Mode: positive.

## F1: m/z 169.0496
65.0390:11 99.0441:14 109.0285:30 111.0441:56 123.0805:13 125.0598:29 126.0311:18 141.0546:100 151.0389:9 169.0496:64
Ion formula C8H9O4+; adduct and structure open. Confidence 1.00. Observed at 104 s.
Peaks:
- 65.0390 C5H5+
- 99.0441 C5H7O2+ (loss of C3H2O2)
- 109.0285 C6H5O2+ (loss of C2H4O2)
- 111.0441 C6H7O2+ (loss of C2H2O2)
- 125.0598 C7H9O2+ (loss of CO2)
- 126.0311 C6H6O3+•
- 141.0546 C7H9O3+ (loss of CO)
- 151.0389 C8H7O3+ (loss of H2O)
- 169.0496 C8H9O4+ precursor

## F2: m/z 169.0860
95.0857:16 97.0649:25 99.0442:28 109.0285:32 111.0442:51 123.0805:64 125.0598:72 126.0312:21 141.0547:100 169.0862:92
Ion formula C9H13O3+; adduct and structure open. Confidence 1.00. Observed at 107 s.
Peaks:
- 95.0857 C7H11+ (loss of C2H2O3)
- 97.0649 C6H9O+ (loss of C3H4O2)
- 99.0442 C5H7O2+ (loss of C4H6O)
- 109.0285 C6H5O2+ (loss of C3H8O)
- 111.0442 C6H7O2+ (loss of C3H6O)
- 123.0805 C8H11O+ (loss of CH2O2)
- 125.0598 C7H9O2+ (loss of C2H4O)
- 126.0312 C6H6O3+•
- 141.0547 C7H9O3+ (loss of C2H4)
- 169.0862 C9H13O3+ precursor

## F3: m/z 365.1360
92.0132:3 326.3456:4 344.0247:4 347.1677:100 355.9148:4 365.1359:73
No annotation. Observed at 112 s.

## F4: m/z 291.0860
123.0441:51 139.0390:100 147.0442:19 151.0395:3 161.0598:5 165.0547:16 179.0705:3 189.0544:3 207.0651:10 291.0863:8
epicatechin, C15H14O6, [M+H]+, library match (level 2). SMILES Oc1cc(O)c2c(c1)OC(c1ccc(O)c(O)c1)C(O)C2 Could also be 3`,4,4`,5,7-Pentahydroxyflavan (Oc1cc(O)c2c(c1)OC(c1ccc(O)c(O)c1)CC2O). Observed at 116 s.
Peaks:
- 123.0441 C7H7O2+
- 139.0390 C7H7O3+
- 147.0442 C9H7O2+
- 151.0395 C8H7O3+
- 161.0598 C10H9O2+
- 165.0547 C9H9O3+
- 179.0705 C10H11O3+
- 189.0544 C11H9O3+
- 207.0651 C11H11O4+ (loss of C4H4O2)
- 291.0863 C15H15O6+ precursor

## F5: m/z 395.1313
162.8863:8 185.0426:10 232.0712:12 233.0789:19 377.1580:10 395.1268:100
Unknown. Observed at 126 s.

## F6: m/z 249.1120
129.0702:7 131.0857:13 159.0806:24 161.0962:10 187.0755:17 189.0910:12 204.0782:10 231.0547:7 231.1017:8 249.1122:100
Ion formula C14H17O4+; adduct and structure open. Confidence 1.00. Observed at 149 s.
Peaks:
- 129.0702 C10H9+
- 131.0857 C10H11+
- 159.0806 C11H11O+ (loss of C3H6O3)
- 161.0962 C11H13O+ (loss of C3H4O3)
- 187.0755 C12H11O2+ (loss of C2H6O2)
- 189.0910 C12H13O2+ (loss of C2H4O2)
- 204.0782 C12H12O3+•
- 231.1017 C14H15O3+ (loss of H2O)
- 249.1122 C14H17O4+ precursor

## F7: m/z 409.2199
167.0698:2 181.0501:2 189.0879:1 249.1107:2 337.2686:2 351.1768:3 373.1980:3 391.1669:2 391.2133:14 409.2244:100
Unknown. Observed at 157 s.

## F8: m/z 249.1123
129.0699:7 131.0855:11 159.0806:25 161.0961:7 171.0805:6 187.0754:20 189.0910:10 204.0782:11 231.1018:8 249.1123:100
Ion formula C14H17O4+; adduct and structure open. Confidence 1.00. Observed at 164 s.
Peaks:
- 129.0699 C10H9+
- 131.0855 C10H11+
- 159.0806 C11H11O+ (loss of C3H6O3)
- 161.0961 C11H13O+ (loss of C3H4O3)
- 171.0805 C12H11O+ (loss of C2H6O3)
- 187.0754 C12H11O2+ (loss of C2H6O2)
- 189.0910 C12H13O2+ (loss of C2H4O2)
- 204.0782 C12H12O3+•
- 231.1018 C14H15O3+ (loss of H2O)
- 249.1123 C14H17O4+ precursor

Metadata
Species: Homo sapiens
Mass spectrometer: Q Exactive
Preparation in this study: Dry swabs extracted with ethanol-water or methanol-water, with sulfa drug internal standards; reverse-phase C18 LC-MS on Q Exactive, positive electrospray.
Treatment: bacteriophage therapy with antibiotics
Extract: ethanol-water (1:1)
Method: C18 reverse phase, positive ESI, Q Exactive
Material: skin swab
Time: day 1
Clinical group: Staphylococcus aureus device infection
Title: Bacteriophage
